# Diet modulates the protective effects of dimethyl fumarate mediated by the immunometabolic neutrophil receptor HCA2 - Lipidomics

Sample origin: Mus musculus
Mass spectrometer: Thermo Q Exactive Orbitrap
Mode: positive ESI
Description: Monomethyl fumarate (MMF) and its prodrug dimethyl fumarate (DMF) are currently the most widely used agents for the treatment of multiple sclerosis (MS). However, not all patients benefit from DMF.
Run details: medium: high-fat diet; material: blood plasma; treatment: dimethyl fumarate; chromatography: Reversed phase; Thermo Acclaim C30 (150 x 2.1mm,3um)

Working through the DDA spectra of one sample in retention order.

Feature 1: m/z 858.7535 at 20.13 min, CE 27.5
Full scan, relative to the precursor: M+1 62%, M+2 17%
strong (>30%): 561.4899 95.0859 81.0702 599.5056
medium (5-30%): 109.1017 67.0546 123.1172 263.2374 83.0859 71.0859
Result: Level 3: TG 51:4 | C54H96O6 | [M+NH4]+. Only the total of carbons and double bonds is known.

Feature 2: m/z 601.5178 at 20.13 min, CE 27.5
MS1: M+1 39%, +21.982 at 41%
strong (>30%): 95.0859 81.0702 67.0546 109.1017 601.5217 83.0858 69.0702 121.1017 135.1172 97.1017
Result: C39H69O4+; most likely C39H70O5 as [M+H-H2O]+. No structure assigned. Likely class: Glycerolipids. Confidence 0.90.

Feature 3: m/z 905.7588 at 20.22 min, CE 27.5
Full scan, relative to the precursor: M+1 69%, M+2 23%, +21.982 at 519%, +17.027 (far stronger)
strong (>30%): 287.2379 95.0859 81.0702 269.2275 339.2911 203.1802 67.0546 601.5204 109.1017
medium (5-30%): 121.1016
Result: C59H101O6+; most likely C59H100O6 as [M+H]+. No structure assigned. Confidence 0.92.

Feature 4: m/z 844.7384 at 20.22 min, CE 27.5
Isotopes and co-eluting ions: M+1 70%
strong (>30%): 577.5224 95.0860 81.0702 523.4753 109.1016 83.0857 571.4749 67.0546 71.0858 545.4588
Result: Level 3: TG 50:4 | C53H94O6 | [M+NH4]+. Only the total of carbons and double bonds is known.

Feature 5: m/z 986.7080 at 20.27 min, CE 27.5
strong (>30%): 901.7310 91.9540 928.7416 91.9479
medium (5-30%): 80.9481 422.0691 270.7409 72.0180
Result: No confident match or formula.

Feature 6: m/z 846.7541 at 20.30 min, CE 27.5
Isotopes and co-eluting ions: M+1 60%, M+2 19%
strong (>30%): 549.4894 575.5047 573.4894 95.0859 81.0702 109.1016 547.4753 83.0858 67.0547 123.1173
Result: [M+NH4]+ of TG 50:3, C53H96O6 (rule-based lipid annotation). Only the total of carbons and double bonds is known.

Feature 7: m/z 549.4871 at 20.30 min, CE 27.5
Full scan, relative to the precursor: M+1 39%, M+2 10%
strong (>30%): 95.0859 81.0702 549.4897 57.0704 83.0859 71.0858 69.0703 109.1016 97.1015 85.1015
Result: Composition C35H65O4+; not identified further. Likely class: Glycerolipids. Confidence 1.00.

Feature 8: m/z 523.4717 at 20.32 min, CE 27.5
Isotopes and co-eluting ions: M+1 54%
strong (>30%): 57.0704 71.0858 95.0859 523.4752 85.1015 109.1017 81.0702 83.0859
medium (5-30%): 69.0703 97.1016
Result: C33H63O4+; most likely C33H64O5 as [M+H-H2O]+. No structure assigned. Likely class: Glycerolipids. Confidence 0.94.

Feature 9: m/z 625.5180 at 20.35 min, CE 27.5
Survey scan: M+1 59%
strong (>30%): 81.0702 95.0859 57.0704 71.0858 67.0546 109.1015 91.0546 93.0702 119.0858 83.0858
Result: C41H69O4+; most likely C41H70O5 as [M+H-H2O]+. No structure assigned. Likely class: Glycerolipids. Confidence 0.90.

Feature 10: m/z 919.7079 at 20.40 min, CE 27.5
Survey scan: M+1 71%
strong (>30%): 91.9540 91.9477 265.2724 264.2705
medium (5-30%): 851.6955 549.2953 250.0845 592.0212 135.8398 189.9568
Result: Unknown.

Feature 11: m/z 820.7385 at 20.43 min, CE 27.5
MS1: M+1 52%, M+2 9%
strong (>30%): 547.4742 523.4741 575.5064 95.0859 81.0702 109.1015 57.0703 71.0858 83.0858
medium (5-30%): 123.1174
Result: triacylglycerol; TG 48:2; C51H94O6; [M+NH4]+.

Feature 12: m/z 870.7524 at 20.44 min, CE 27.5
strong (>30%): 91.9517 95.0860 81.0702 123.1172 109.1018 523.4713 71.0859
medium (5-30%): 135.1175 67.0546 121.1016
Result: Level 3: TG 52:5 | C55H96O6 | [M+NH4]+.
